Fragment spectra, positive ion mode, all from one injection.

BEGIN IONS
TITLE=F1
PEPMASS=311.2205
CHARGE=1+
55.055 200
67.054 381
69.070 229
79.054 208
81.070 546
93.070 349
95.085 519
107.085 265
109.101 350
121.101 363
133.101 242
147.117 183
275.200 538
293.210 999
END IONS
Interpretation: The ion is C18H31O4+. (p = 1.00). RT 310 s.
Peaks: 55.055 = C4H7+ | 67.054 = C5H7+ | 69.070 = C5H9+ | 79.054 = C6H7+ | 81.070 = C6H9+ | 93.070 = C7H9+ | 95.085 = C7H11+ | 107.085 = C8H11+ | 109.101 = C8H13+ | 121.101 = C9H13+ (loss of C9H18O4) | 147.117 = C11H15+ (loss of C7H16O4) | 275.200 = C18H27O2+ (loss of 2 H2O) | 293.210 = C18H29O3+ (loss of H2O)

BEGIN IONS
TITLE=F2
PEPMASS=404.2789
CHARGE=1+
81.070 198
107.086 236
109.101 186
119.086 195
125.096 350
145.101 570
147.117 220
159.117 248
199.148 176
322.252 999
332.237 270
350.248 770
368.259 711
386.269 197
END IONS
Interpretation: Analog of 3a-7,12-diketo-cholanic-acid (CC(CCC(=O)O)C1CCC2C3C(=O)CC4CC(O)CCC4(C)C3CC(=O)C12C); mass difference -0.9840, +HN -O. (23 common, 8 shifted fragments) So [M+H]+ of C24H37NO4. The scaffold is a hypothesis. RT 312 s.
Peaks: 107.086 = C8H11+ | 109.101 = C8H13+ | 119.086 = C9H11+ | 145.101 = C11H13+ | 147.117 = C11H15+ | 159.117 = C12H15+ | 199.148 = C15H19+ | 322.252 = C23H32N+ (loss of CH6O4) | 332.237 = C24H30N+ (loss of H8O4) | 350.248 = C24H32NO+ (loss of 3 H2O) | 368.259 = C24H34NO2+ (loss of 2 H2O) | 386.269 = C24H36NO3+ (loss of H2O)

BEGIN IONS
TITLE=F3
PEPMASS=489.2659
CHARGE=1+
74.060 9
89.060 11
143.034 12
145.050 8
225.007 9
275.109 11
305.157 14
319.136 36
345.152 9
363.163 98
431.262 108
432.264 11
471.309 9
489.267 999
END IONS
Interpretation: Likely formula C22H42O10 ([M+Na]+, ion C22H42NaO10+). (p = 0.95). RT 312 s.
Peaks: 89.060 = C4H9O2+ | 143.034 = C6H7O4+ | 145.050 = C6H9O4+ | 275.109 = C10H20NaO7+ | 305.157 = C12H26NaO7+ (loss of C10H16O3) | 319.136 = C12H24NaO8+ (loss of C10H18O2) | 345.152 = C14H26NaO8+ (loss of C8H16O2) | 363.163 = C14H28NaO9+ (loss of C8H14O) | 489.267 = C22H42NaO10+ precursor
Ranked candidates for C22H42O10 [M+Na]+: 41% CCCCCCCC(=O)OCCOCCOCCOCCOCCOCCOCC(=O)O | 30% CCCCC(CC)C(=O)OCCOCCOCCOCCOCCOCCOCC(=O)O | 29% other

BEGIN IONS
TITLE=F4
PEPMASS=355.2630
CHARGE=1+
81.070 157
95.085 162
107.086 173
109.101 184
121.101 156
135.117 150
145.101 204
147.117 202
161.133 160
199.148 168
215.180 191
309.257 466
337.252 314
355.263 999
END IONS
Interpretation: The ion is C24H35O2+. (p = 1.00). RT 314 s.
Peaks: 81.070 = C6H9+ | 95.085 = C7H11+ | 107.086 = C8H11+ | 109.101 = C8H13+ | 121.101 = C9H13+ | 135.117 = C10H15+ | 145.101 = C11H13+ | 147.117 = C11H15+ | 161.133 = C12H17+ (loss of C12H18O2) | 199.148 = C15H19+ (loss of C9H16O2) | 215.180 = C16H23+ (loss of C8H12O2) | 309.257 = C23H33+ (loss of CH2O2) | 337.252 = C24H33O+ (loss of H2O) | 355.263 = C24H35O2+ precursor

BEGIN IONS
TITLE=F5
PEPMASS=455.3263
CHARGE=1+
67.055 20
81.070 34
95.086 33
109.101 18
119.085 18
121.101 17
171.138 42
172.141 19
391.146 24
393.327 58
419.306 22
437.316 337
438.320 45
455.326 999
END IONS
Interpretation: The ion is C28H43N2O3+. (p = 1.00). RT 316 s.
Peaks: 67.055 = C5H7+ | 81.070 = C6H9+ | 95.086 = C7H11+ | 109.101 = C8H13+ | 119.085 = C9H11+ | 121.101 = C9H13+ | 171.138 = C10H19O2+ | 393.327 = C27H41N2+ (loss of CH2O3) | 419.306 = C28H39N2O+ (loss of 2 H2O) | 437.316 = C28H41N2O2+ (loss of H2O) | 455.326 = C28H43N2O3+ precursor

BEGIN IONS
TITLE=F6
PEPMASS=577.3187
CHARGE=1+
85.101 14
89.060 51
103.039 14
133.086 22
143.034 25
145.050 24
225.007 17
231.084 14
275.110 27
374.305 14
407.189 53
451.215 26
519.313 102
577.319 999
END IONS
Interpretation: Likely formula C26H50O12 ([M+Na]+, ion C26H50NaO12+). (p = 0.93). RT 316 s.
Peaks: 85.101 = C6H13+ | 89.060 = C4H9O2+ | 103.039 = C4H7O3+ | 143.034 = C6H7O4+ | 145.050 = C6H9O4+ | 231.084 = C8H16NaO6+ | 275.110 = C10H20NaO7+ | 407.189 = C16H32NaO10+ (loss of C10H18O2) | 519.313 = C24H48NaO10+ (loss of C2H2O2) | 577.319 = C26H50NaO12+ precursor
Ranked candidates for C26H50O12 [M+Na]+: 38% CCCCCCCC(=O)OCCOCCOCCOCCOCCOCCOCCOCCOCC(=O)O | 17% CCCCC(CC)C(=O)OCCOCCOCCOCCOCCOCCOCCOCCOCC(=O)O | 45% other

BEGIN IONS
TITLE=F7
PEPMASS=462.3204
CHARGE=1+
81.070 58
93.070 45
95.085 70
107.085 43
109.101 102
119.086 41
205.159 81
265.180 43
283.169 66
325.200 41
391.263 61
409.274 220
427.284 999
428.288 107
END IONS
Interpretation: Likely formula C27H40O5 ([M+NH4]+, ion C27H44NO5+). (p = 0.95). RT 324 s.
Peaks: 81.070 = C6H9+ | 93.070 = C7H9+ | 95.085 = C7H11+ | 107.085 = C8H11+ | 109.101 = C8H13+ | 119.086 = C9H11+ | 205.159 = C14H21O+ | 265.180 = C16H25O3+ (loss of C11H19NO2) | 325.200 = C18H29O5+ (loss of C9H15N) | 391.263 = C27H35O2+ (loss of H9NO3) | 409.274 = C27H37O3+ (loss of 2 H2O + NH3) | 427.284 = C27H39O4+ (loss of H2O + NH3)

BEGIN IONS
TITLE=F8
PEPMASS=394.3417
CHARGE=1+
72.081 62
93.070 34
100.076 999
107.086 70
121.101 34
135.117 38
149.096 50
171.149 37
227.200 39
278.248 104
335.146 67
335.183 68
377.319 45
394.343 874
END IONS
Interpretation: Likely formula C23H43N3O2 ([M+H]+, ion C23H44N3O2+). (p = 0.91). RT 326 s.
Peaks: 72.081 = C4H10N+ | 100.076 = C5H10NO+ | 107.086 = C8H11+ | 149.096 = C10H13O+ | 278.248 = C18H32NO+ (loss of C5H12N2O) | 394.343 = C23H44N3O2+ precursor
Ranked candidates for C23H43N3O2 [M+H]+: 15% CCCCCC=CCC=CCCCC(=O)NCCCCNCCCNC(C)=O (in silico) | 85% other

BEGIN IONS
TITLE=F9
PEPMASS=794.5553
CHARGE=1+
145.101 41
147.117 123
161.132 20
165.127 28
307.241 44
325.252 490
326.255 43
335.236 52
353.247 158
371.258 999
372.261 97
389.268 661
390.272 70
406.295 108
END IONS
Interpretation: Likely formula C24H36O4 ([2M+NH4]+, ion C48H76NO8+). This ion alone may not settle the call. (p = 0.90). RT 327 s.
Peaks: 145.101 = C11H13+ | 147.117 = C11H15+ | 307.241 = C23H31+ | 325.252 = C23H33O+ | 335.236 = C24H31O+ | 353.247 = C24H33O2+ | 371.258 = C24H35O3+ | 389.268 = C24H37O4+ | 406.295 = C24H40NO4+

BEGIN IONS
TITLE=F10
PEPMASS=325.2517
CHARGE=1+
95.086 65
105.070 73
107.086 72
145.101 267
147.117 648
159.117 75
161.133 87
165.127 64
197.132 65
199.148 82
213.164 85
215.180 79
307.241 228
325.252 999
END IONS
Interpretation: The ion is C23H33O+. (p = 0.99). RT 327 s.
Peaks: 95.086 = C7H11+ | 105.070 = C8H9+ | 107.086 = C8H11+ | 145.101 = C11H13+ (loss of C12H20O) | 147.117 = C11H15+ (loss of C12H18O) | 159.117 = C12H15+ (loss of C11H18O) | 161.133 = C12H17+ (loss of C11H16O) | 165.127 = C11H17O+ (loss of C12H16) | 197.132 = C15H17+ (loss of C8H16O) | 199.148 = C15H19+ (loss of C8H14O) | 213.164 = C16H21+ (loss of C7H12O) | 215.180 = C16H23+ (loss of C7H10O) | 307.241 = C23H31+ (loss of H2O) | 325.252 = C23H33O+ precursor

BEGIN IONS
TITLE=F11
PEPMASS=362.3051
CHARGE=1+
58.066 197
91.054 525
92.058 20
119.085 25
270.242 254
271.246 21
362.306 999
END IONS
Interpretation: The ion is C23H40NO2+. (p = 1.00). RT 330 s.
Peaks: 58.066 = C3H8N+ | 91.054 = C7H7+ | 119.085 = C9H11+ | 270.242 = C16H32NO2+ (loss of C7H8) | 362.306 = C23H40NO2+ precursor

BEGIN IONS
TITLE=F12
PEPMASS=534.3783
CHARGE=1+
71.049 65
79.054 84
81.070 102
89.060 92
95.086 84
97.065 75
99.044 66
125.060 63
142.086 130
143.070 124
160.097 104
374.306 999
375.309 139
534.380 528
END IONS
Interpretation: Best ion formula, uncertain: C31H52NO6+. (p = 0.60). RT 330 s.
Peaks: 71.049 = C4H7O+ | 79.054 = C6H7+ | 81.070 = C6H9+ | 95.086 = C7H11+ | 97.065 = C6H9O+ | 99.044 = C5H7O2+ | 125.060 = C7H9O2+ | 142.086 = C7H12NO2+ | 143.070 = C7H11O3+ | 160.097 = C7H14NO3+ | 374.306 = C24H40NO2+ (loss of C7H12O4) | 534.380 = C31H52NO6+ precursor

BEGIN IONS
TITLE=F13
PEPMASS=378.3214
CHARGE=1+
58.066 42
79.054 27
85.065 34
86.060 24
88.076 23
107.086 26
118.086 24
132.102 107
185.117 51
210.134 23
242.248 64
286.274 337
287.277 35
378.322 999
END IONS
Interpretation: The ion is C20H44NO5+. (p = 0.97). RT 334 s.
Peaks: 58.066 = C3H8N+ | 79.054 = C6H7+ | 85.065 = C5H9O+ | 86.060 = C4H8NO+ | 88.076 = C4H10NO+ | 107.086 = C8H11+ | 118.086 = C5H12NO2+ | 132.102 = C6H14NO2+ | 185.117 = C10H17O3+ (loss of C10H27NO2) | 210.134 = C8H20NO5+ (loss of C12H24) | 242.248 = C15H32NO+ (loss of C5H12O4) | 286.274 = C17H36NO2+ (loss of C3H8O3) | 378.322 = C20H44NO5+ precursor

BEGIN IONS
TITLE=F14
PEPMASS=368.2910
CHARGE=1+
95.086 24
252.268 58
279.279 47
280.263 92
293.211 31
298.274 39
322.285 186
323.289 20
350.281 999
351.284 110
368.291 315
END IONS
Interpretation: Likely formula C20H37N3O3 ([M+H]+, ion C20H38N3O3+). (p = 0.93). RT 336 s.
Peaks: 252.268 = C17H34N+ (loss of C3H4N2O3) | 279.279 = C18H35N2+ (loss of C2H3NO3) | 280.263 = C18H34NO+ (loss of C2H4N2O2) | 322.285 = C19H36N3O+ (loss of CH2O2) | 350.281 = C20H36N3O2+ (loss of H2O) | 368.291 = C20H38N3O3+ precursor

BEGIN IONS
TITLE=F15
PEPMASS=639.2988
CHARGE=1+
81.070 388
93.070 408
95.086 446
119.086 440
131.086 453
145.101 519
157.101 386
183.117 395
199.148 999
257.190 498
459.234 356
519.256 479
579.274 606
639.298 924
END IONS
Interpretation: Likely formula C30H48O13 ([M+Na]+, ion C30H48NaO13+). This ion alone may not settle the call. (p = 0.91). RT 337 s.
Peaks: 81.070 = C6H9+ | 93.070 = C7H9+ | 95.086 = C7H11+ | 119.086 = C9H11+ | 131.086 = C10H11+ | 145.101 = C11H13+ | 157.101 = C12H13+ | 183.117 = C14H15+ | 199.148 = C15H19+ | 257.190 = C18H25O+ | 459.234 = C24H36NaO7+ (loss of C6H12O6) | 639.298 = C30H48NaO13+ precursor

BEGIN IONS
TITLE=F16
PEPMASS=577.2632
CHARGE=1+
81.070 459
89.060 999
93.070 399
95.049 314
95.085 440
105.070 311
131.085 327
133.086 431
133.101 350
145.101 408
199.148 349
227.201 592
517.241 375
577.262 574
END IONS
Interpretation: Likely formula C28H42O11 ([M+Na]+, ion C28H42NaO11+). (p = 0.91). RT 337 s.
Peaks: 81.070 = C6H9+ | 89.060 = C4H9O2+ | 93.070 = C7H9+ | 95.049 = C6H7O+ | 95.085 = C7H11+ | 105.070 = C8H9+ | 131.085 = C10H11+ | 145.101 = C11H13+ | 199.148 = C15H19+ | 227.201 = C14H27O2+ | 517.241 = C26H38NaO9+ (loss of C2H4O2) | 577.262 = C28H42NaO11+ precursor

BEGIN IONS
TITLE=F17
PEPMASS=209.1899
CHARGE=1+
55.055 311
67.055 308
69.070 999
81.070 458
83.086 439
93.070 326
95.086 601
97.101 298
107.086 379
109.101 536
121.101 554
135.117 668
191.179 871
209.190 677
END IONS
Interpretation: The ion is C14H25O+. (p = 1.00). RT 338 s.
Peaks: 55.055 = C4H7+ (loss of C10H18O) | 67.055 = C5H7+ (loss of C9H18O) | 69.070 = C5H9+ (loss of C9H16O) | 81.070 = C6H9+ (loss of C8H16O) | 83.086 = C6H11+ (loss of C8H14O) | 93.070 = C7H9+ (loss of C7H16O) | 95.086 = C7H11+ (loss of C7H14O) | 97.101 = C7H13+ (loss of C7H12O) | 107.086 = C8H11+ (loss of C6H14O) | 109.101 = C8H13+ (loss of C6H12O) | 121.101 = C9H13+ (loss of C5H12O) | 135.117 = C10H15+ (loss of C4H10O) | 191.179 = C14H23+ (loss of H2O) | 209.190 = C14H25O+ precursor

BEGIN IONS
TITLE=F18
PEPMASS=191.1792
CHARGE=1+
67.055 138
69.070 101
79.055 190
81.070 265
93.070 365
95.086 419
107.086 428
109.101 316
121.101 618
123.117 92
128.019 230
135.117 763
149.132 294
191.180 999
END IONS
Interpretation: The ion is C14H23+. (p = 1.00). RT 339 s.
Peaks: 67.055 = C5H7+ (loss of C9H16) | 69.070 = C5H9+ (loss of C9H14) | 79.055 = C6H7+ (loss of C8H16) | 81.070 = C6H9+ (loss of C8H14) | 93.070 = C7H9+ (loss of C7H14) | 95.086 = C7H11+ (loss of C7H12) | 107.086 = C8H11+ (loss of C6H12) | 109.101 = C8H13+ (loss of C6H10) | 121.101 = C9H13+ (loss of C5H10) | 123.117 = C9H15+ (loss of C5H8) | 135.117 = C10H15+ (loss of C4H8) | 149.132 = C11H17+ (loss of C3H6) | 191.180 = C14H23+ precursor

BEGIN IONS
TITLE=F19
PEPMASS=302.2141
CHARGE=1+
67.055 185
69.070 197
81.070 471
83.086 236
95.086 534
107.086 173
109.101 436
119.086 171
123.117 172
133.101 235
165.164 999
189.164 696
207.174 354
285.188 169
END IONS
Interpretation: Best ion formula, uncertain: C16H32NO2S+. (p = 0.81). RT 340 s.
Peaks: 67.055 = C5H7+ | 69.070 = C5H9+ | 81.070 = C6H9+ | 83.086 = C6H11+ | 95.086 = C7H11+ | 107.086 = C8H11+ (loss of C8H21NO2S) | 109.101 = C8H13+ (loss of C8H19NO2S) | 119.086 = C9H11+ (loss of C7H21NO2S) | 123.117 = C9H15+ (loss of C7H17NO2S) | 165.164 = C12H21+ (loss of C4H11NO2S) | 189.164 = C14H21+ (loss of C2H11NO2S) | 207.174 = C14H23O+ (loss of C2H9NOS) | 285.188 = C16H29O2S+ (loss of NH3)

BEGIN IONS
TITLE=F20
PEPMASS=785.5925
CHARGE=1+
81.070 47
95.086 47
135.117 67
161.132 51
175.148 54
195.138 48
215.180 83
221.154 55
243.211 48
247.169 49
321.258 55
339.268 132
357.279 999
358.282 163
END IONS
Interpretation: The ion is C48H81O8+. (p = 1.00). RT 342 s.
Peaks: 81.070 = C6H9+ | 95.086 = C7H11+ | 135.117 = C10H15+ | 161.132 = C12H17+ | 175.148 = C13H19+ | 195.138 = C12H19O2+ | 215.180 = C16H23+ | 221.154 = C14H21O2+ | 243.211 = C18H27+ | 247.169 = C16H23O2+ | 321.258 = C24H33+ | 339.268 = C24H35O+ | 357.279 = C24H37O2+
Ranked candidates for C24H40O4 [2M+H]+: 30% Deoxycholic acid, CC(CCC(=O)O)C1CCC2C3CCC4CC(O)CCC4(C)C3CC(O)C12C | 13% ChenoDeoxyCholic acid, CC(CCC(=O)O)C1CCC2C3C(O)CC4CC(O)CCC4(C)C3CCC12C | 5% Hyodeoxycholic acid, CC(CCC(=O)O)C1CCC2C3CC(O)C4CC(O)CCC4(C)C3CCC12C | 4% CC(CCC(=O)O)C1CCC2C3CCC4CC(O)CCC4(C)C3C(O)CC12C | 3% 1beta,3alpha-Dihydroxy-5beta-cholan-24-oic Acid, CC(CCC(=O)O)C1CCC2C3CCC4CC(O)CC(O)C4(C)C3CCC12C | 45% other

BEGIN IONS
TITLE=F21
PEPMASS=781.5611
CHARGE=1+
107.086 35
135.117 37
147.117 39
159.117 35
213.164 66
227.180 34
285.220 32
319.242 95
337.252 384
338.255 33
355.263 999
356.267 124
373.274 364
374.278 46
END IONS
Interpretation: The ion is C48H77O8+. (p = 1.00). RT 343 s.
Peaks: 213.164 = C16H21+ | 319.242 = C24H31+ | 337.252 = C24H33O+ | 355.263 = C24H35O2+ | 373.274 = C24H37O3+

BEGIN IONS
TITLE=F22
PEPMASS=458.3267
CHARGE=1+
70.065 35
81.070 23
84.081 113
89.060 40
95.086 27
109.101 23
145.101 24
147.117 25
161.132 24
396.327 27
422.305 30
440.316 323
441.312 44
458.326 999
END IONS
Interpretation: The ion is C28H44NO4+. (p = 0.99). RT 346 s.
Peaks: 70.065 = C4H8N+ | 81.070 = C6H9+ | 84.081 = C5H10N+ | 95.086 = C7H11+ | 109.101 = C8H13+ | 145.101 = C11H13+ | 147.117 = C11H15+ | 161.132 = C12H17+ | 396.327 = C27H42NO+ (loss of CH2O3) | 422.305 = C28H40NO2+ (loss of 2 H2O) | 440.316 = C28H42NO3+ (loss of H2O) | 458.326 = C28H44NO4+ precursor

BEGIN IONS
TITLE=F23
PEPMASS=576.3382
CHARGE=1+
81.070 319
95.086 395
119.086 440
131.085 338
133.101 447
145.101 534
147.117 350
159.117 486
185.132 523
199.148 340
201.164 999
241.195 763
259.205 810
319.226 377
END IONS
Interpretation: Likely formula C28H46O11 ([M+NH4]+, ion C28H50NO11+). (p = 0.81). RT 349 s.
Peaks: 81.070 = C6H9+ | 95.086 = C7H11+ | 119.086 = C9H11+ | 131.085 = C10H11+ | 145.101 = C11H13+ | 147.117 = C11H15+ | 159.117 = C12H15+ | 185.132 = C14H17+ | 199.148 = C15H19+ | 201.164 = C15H21+ | 241.195 = C18H25+ | 259.205 = C18H27O+ | 319.226 = C20H31O3+

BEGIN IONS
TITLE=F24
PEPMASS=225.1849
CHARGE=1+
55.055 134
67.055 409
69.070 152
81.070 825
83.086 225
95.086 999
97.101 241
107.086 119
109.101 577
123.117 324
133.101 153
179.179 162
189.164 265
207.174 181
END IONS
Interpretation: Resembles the [M+H-H2O]+ spectrum of FA 18:2;O (m/z 279.2319); the precursor differs by -C4H6. (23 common, 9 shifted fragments) That gives C14H25O2+. Treat the relationship as a lead only. RT 351 s.
Peaks: 55.055 = C4H7+ (loss of C10H18O2) | 67.055 = C5H7+ (loss of C9H18O2) | 69.070 = C5H9+ (loss of C9H16O2) | 81.070 = C6H9+ (loss of C8H16O2) | 83.086 = C6H11+ (loss of C8H14O2) | 95.086 = C7H11+ (loss of C7H14O2) | 97.101 = C7H13+ (loss of C7H12O2) | 107.086 = C8H11+ (loss of C6H14O2) | 109.101 = C8H13+ (loss of C6H12O2) | 123.117 = C9H15+ (loss of C5H10O2) | 189.164 = C14H21+ (loss of 2 H2O) | 207.174 = C14H23O+ (loss of H2O)

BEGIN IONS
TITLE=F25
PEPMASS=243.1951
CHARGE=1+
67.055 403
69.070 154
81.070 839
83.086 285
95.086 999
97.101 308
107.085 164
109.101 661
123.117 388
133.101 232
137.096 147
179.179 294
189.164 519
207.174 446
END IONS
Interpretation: Likely formula C14H26O3 ([M+H]+, ion C14H27O3+). Likely class: Fatty Acyls. (p = 0.91). RT 353 s.
Peaks: 67.055 = C5H7+ (loss of C9H20O3) | 69.070 = C5H9+ (loss of C9H18O3) | 81.070 = C6H9+ (loss of C8H18O3) | 83.086 = C6H11+ (loss of C8H16O3) | 95.086 = C7H11+ (loss of C7H16O3) | 97.101 = C7H13+ (loss of C7H14O3) | 107.085 = C8H11+ (loss of C6H16O3) | 109.101 = C8H13+ (loss of C6H14O3) | 123.117 = C9H15+ (loss of C5H12O3) | 179.179 = C13H23+ (loss of CH2O2 + H2O) | 189.164 = C14H21+ (loss of 3 H2O) | 207.174 = C14H23O+ (loss of 2 H2O)
Ranked candidates for C14H26O3 [M+H]+: 12% 13-keto myristic acid, CC(=O)CCCCCCCCCCCC(=O)O | 88% other

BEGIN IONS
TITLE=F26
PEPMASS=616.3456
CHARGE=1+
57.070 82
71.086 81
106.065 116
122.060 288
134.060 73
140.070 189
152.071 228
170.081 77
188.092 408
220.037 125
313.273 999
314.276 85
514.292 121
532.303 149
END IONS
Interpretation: Likely formula C27H54NO12P ([M+H]+, ion C27H55NO12P+). (p = 0.95). RT 357 s.
Peaks: 57.070 = C4H9+ | 71.086 = C5H11+ | 106.065 = C7H8N+ | 122.060 = C7H8NO+ | 134.060 = C8H8NO+ | 140.070 = C7H10NO2+ | 152.071 = C8H10NO2+ | 170.081 = C8H12NO3+ | 188.092 = C8H14NO4+ | 220.037 = C7H11NO5P+ | 313.273 = C19H37O3+ | 514.292 = C26H45NO7P+ (loss of CH10O5) | 532.303 = C26H47NO8P+ (loss of CH8O4)
Ranked candidates for C27H54NO12P [M+H]+: 24% CCCCCCCCCCCCCCCC(=O)OCC(O)COP(=O)(O)OCCNCC1(O)OCC(O)C(O)C1O | 9% CCCCCCCCCCCCCCCC(=O)OC(CO)COP(=O)(O)OCCNCC1(O)OCC(O)C(O)C1O | 67% other

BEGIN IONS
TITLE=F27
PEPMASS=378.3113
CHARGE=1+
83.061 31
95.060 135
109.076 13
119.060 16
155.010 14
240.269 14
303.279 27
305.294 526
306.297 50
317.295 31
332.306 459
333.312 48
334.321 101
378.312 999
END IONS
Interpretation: The ion is C22H40N3O2+. (p = 0.98). RT 360 s.
Peaks: 83.061 = C4H7N2+ | 95.060 = C5H7N2+ | 303.279 = C20H35N2+ (loss of C2H5NO2) | 305.294 = C20H37N2+ (loss of C2H3NO2) | 317.295 = C21H37N2+ (loss of CH3NO2) | 332.306 = C21H38N3+ (loss of CH2O2) | 334.321 = C21H40N3+ (loss of CO2) | 378.312 = C22H40N3O2+ precursor

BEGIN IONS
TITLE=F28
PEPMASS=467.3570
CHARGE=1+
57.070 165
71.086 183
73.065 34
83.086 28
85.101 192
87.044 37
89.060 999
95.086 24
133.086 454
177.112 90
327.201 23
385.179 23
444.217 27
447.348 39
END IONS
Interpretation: Likely formula C24H50O8 ([M+H]+, ion C24H51O8+). Likely class: Organooxygen compounds. (p = 0.97). RT 370 s.
Peaks: 57.070 = C4H9+ | 71.086 = C5H11+ | 85.101 = C6H13+ | 89.060 = C4H9O2+ | 177.112 = C8H17O4+
Ranked candidates for C24H50O8 [M+H]+: 47% CCCCCCCCCCOCCOCCOCCOCCOCCOCCOCCO | 53% other

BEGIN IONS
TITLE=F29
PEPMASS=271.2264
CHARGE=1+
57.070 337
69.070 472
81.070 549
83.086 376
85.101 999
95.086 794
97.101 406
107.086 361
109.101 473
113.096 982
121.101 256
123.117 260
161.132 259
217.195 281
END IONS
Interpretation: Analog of FA 18:1;O2; mass difference -44.0262, -C2H4O. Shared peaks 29, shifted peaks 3. Likely C16H30O3, observed as [M+H]+. The scaffold is a hypothesis. RT 378 s.
Peaks: 57.070 = C4H9+ | 69.070 = C5H9+ | 81.070 = C6H9+ (loss of C10H22O3) | 83.086 = C6H11+ (loss of C10H20O3) | 85.101 = C6H13+ (loss of C10H18O3) | 95.086 = C7H11+ (loss of C9H20O3) | 97.101 = C7H13+ (loss of C9H18O3) | 107.086 = C8H11+ (loss of C8H20O3) | 109.101 = C8H13+ (loss of C8H18O3) | 113.096 = C7H13O+ (loss of C9H18O2) | 121.101 = C9H13+ (loss of C7H18O3) | 123.117 = C9H15+ (loss of C7H16O3) | 217.195 = C16H25+ (loss of 3 H2O)

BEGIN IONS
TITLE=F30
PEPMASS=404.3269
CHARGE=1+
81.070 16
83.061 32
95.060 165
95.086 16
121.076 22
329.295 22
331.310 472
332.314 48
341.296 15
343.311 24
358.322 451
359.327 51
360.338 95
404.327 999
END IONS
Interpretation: Likely formula C24H41N3O2 ([M+H]+, ion C24H42N3O2+). Likely class: Carboxylic acids and derivatives. (p = 0.95). RT 379 s.
Peaks: 83.061 = C4H7N2+ | 95.060 = C5H7N2+ | 121.076 = C7H9N2+ | 329.295 = C22H37N2+ (loss of C2H5NO2) | 331.310 = C22H39N2+ (loss of C2H3NO2) | 343.311 = C23H39N2+ (loss of CH3NO2) | 358.322 = C23H40N3+ (loss of CH2O2) | 360.338 = C23H42N3+ (loss of CO2) | 404.327 = C24H42N3O2+ precursor
Ranked candidates for C24H41N3O2 [M+H]+: 20% CCCCCCCCC=CCCCCCCCC1NC(C(=O)O)Cc2[nH]cnc21 (in silico) | 80% other

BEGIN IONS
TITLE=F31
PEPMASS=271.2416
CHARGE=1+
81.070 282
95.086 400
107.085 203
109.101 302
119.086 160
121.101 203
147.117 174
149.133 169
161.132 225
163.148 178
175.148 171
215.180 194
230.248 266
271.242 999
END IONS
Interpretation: The ion is C20H31+. (p = 1.00). RT 381 s.
Peaks: 81.070 = C6H9+ (loss of C14H22) | 95.086 = C7H11+ (loss of C13H20) | 107.085 = C8H11+ (loss of C12H20) | 109.101 = C8H13+ (loss of C12H18) | 119.086 = C9H11+ (loss of C11H20) | 121.101 = C9H13+ (loss of C11H18) | 147.117 = C11H15+ (loss of C9H16) | 149.133 = C11H17+ (loss of C9H14) | 161.132 = C12H17+ (loss of C8H14) | 163.148 = C12H19+ (loss of C8H12) | 175.148 = C13H19+ (loss of C7H12) | 215.180 = C16H23+ (loss of C4H8) | 271.242 = C20H31+ precursor

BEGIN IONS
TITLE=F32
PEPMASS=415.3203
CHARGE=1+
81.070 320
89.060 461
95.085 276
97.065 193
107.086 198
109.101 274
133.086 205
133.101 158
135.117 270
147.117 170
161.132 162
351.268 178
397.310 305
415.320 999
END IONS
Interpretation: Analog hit: a known compound | CCOC(=O)CCC(C)C1CCC2C3CCC4CC(O)CCC4(C)C3CC(O)C12C | [M+H-H2O]+ | delta +12.0000 | +C. 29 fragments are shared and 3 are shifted. Ion formula C27H43O3+. The link is tentative. RT 381 s.
Peaks: 81.070 = C6H9+ | 95.085 = C7H11+ | 107.086 = C8H11+ | 109.101 = C8H13+ | 135.117 = C10H15+ | 147.117 = C11H15+ | 161.132 = C12H17+ | 351.268 = C25H35O+ (loss of C2H8O2) | 397.310 = C27H41O2+ (loss of H2O) | 415.320 = C27H43O3+ precursor

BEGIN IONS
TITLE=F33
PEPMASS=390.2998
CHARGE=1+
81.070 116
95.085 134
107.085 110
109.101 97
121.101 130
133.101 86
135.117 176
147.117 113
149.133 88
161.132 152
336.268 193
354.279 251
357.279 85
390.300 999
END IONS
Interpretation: The ion is C24H40NO3+. (p = 0.99). RT 386 s.
Peaks: 81.070 = C6H9+ | 95.085 = C7H11+ | 107.085 = C8H11+ | 109.101 = C8H13+ | 121.101 = C9H13+ | 135.117 = C10H15+ | 147.117 = C11H15+ | 149.133 = C11H17+ | 161.132 = C12H17+ | 336.268 = C24H34N+ (loss of 3 H2O) | 354.279 = C24H36NO+ (loss of 2 H2O) | 390.300 = C24H40NO3+ precursor

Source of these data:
Species: Homo sapiens
Mass spectrometer: Q Exactive
Study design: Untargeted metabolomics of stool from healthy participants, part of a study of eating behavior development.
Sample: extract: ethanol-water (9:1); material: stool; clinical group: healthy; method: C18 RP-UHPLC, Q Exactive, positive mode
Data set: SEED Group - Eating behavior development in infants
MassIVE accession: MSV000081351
